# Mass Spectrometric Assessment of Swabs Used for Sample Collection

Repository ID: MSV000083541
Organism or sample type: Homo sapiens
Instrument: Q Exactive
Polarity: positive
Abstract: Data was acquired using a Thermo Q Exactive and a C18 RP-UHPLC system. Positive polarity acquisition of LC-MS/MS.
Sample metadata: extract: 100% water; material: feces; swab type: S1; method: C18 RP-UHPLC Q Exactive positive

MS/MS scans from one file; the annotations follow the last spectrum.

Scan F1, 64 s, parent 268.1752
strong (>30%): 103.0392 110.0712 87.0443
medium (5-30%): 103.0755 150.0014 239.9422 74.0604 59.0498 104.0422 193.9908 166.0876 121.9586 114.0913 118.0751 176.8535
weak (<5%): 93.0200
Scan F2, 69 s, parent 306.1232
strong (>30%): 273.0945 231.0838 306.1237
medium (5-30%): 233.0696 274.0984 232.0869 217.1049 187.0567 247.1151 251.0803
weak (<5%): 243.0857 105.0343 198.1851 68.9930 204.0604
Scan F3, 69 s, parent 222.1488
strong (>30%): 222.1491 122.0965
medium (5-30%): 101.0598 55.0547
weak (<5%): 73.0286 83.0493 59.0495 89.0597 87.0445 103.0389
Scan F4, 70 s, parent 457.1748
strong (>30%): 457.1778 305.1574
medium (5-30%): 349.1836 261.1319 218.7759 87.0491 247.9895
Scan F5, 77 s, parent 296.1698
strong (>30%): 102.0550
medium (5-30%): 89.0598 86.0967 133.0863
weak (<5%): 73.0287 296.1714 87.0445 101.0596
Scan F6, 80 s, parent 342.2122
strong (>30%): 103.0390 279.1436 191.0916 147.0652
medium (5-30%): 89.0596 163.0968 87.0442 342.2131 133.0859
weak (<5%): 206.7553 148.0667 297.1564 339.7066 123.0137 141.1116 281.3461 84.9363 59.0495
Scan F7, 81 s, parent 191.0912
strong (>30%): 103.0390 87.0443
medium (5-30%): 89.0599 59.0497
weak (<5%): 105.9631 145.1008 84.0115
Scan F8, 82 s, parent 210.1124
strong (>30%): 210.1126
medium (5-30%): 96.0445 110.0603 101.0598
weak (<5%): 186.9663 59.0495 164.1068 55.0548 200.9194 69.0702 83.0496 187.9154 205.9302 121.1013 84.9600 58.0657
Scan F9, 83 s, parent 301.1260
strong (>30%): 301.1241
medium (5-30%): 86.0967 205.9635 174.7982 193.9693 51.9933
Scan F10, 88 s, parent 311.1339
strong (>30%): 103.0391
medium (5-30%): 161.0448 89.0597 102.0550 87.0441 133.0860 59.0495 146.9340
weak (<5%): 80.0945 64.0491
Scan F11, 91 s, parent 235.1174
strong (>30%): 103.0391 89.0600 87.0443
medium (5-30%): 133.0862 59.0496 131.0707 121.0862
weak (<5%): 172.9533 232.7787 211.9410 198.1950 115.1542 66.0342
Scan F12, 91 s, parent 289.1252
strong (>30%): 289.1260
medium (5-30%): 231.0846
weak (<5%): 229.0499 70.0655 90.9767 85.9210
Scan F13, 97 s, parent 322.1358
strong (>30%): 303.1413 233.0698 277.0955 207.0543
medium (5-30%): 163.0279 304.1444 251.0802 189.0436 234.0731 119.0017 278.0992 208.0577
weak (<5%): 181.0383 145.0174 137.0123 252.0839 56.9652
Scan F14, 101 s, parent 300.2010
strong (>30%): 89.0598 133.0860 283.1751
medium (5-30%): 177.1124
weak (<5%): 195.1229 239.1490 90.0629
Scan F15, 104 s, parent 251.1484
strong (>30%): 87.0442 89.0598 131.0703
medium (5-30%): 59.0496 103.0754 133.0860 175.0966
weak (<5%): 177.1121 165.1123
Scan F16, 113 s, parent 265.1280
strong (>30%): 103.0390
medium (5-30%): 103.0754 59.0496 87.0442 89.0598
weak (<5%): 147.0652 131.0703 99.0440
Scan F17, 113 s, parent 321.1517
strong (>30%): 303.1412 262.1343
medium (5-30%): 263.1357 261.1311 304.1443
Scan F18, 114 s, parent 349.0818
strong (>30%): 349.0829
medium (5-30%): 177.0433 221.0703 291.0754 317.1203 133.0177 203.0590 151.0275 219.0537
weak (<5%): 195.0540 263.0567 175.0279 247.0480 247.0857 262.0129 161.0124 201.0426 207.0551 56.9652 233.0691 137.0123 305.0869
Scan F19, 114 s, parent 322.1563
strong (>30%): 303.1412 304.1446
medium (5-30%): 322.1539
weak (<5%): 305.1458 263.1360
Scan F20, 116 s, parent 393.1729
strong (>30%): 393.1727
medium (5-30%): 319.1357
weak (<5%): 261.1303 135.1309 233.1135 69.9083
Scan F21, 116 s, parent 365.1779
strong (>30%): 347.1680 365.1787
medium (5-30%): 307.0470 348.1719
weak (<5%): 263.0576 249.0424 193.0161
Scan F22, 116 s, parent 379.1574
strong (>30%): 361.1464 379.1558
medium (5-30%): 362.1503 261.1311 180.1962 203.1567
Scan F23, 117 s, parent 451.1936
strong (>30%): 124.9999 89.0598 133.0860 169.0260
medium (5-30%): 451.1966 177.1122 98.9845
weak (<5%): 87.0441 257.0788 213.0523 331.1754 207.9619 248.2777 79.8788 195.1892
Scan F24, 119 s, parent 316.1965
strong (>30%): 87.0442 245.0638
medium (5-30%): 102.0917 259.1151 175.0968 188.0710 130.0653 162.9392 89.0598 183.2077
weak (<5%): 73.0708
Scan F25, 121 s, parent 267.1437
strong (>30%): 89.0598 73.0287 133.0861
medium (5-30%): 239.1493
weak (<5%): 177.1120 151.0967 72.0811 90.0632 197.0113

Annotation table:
F1 (268.1752): Ion C11H26NO6+, likely [M+NH4]+ of C11H22O6; structure open.
F2 (306.1232): Unassigned.
F3 (222.1488): The ion is C13H20NO2+. Estimated probability 1.00.
Ranked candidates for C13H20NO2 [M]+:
Cc1cc(C)[n+](CCCCC(=O)O)c(C)c1 (in silico) 14%
other 86%
F4 (457.1748): Unknown.
F5 (296.1698): Ion C12H26NO7+, likely [M+H]+ of C12H25NO7; structure open.
Ranked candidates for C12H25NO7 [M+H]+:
CNC(=O)OCCOCCOCCOCCOCCO 16%
NCC(=O)OCCOCCOCCOCCOCCO (in silico) 14%
NC(=O)COCCOCCOCCOCCOCCO 8%
other 62%
F6 (342.2122): Ion C14H32NO8+, likely [M+NH4]+ of C14H28O8; structure open. Estimated probability 0.90.
Ranked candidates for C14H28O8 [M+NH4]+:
CCOC(=O)COCCOCCOCCOCCOCCO 7%
CCOC(COCCOCCOCCOCC(=O)O)OCC (in silico) 5%
other 88%
F7 (191.0912): The ion is C8H15O5+.
F8 (210.1124): Assigned ions: 110.0603 C6H8NO+, 101.0598 C5H9O2+, 96.0445 C5H6NO+. The ion is C11H16NO3+. Estimated probability 1.00.
F9 (301.1260): Unassigned.
F10 (311.1339): Main product ions: 161.0448 C6H9O5+, 103.0391 C4H7O3+. Ion C12H23O9+, likely [M+H]+ of C12H22O9; structure open. Estimated probability 0.95.
F11 (235.1174): Main product ions: 131.0707 C6H11O3+, 121.0862 C5H13O3+, 103.0391 C4H7O3+, 89.0600 C4H9O2+, 87.0443 C4H7O2+, 59.0496 C3H7O+. Ion C10H19O6+, likely [M+H]+ of C10H18O6; structure open. Estimated probability 0.71.
Ranked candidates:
O=C1COCCOCCOCCOCCO1 as [M+H]+ (in silico) 12%
O=C(CO)OCCOCCOCCOCCO as [M+H-H2O]+ 5%
other 83%
F12 (289.1252): Unassigned.
F13 (322.1358): Not annotated.
F14 (300.2010): Best structure, with high confidence: Hexaethylene glycol, OCCOCCOCCOCCOCCOCCO (C12H26O7, [M+NH4]+). Estimated probability 0.95.
Ranked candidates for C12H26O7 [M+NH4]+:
Hexaethylene glycol, OCCOCCOCCOCCOCCOCCO 95%
other 5%
F15 (251.1484): Assigned ions: 131.0703 C6H11O3+, 89.0598 C4H9O2+, 87.0442 C4H7O2+, 59.0496 C3H7O+. Ion C11H23O6+, likely [M+H]+ of C11H22O6; structure open. Estimated probability 0.98.
Ranked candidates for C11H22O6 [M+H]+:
methyl 3-[2-[2-(2-methoxyethoxy)ethoxy]ethoxy]propanoate, COCCOCCOCCOCCC(=O)OC 15%
other 85%
F16 (265.1280): The ion is C11H21O7+.
F17 (321.1517): No annotation.
F18 (349.0818): No annotation.
F19 (322.1563): No annotation.
F20 (393.1729): No confident match or formula.
F21 (365.1779): Not annotated.
F22 (379.1574): The ion is C14H28NaO10+. Estimated probability 0.94.
F23 (451.1936): Ion C16H36O12P+, likely [M+H]+ of C16H35O12P; structure open.
Ranked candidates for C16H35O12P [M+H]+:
O=P(O)(O)OCCOCCOCCOCCOCCOCCOCCOCCO (in silico) 10%
O=P(O)(OCCOCCOCCOCCO)OCCOCCOCCOCCO (in silico) 6%
other 84%
F24 (316.1965): The ion is C12H30NO8+. This ion alone may not settle the call. Estimated probability 0.92.
F25 (267.1437): The ion is C11H23O7+.
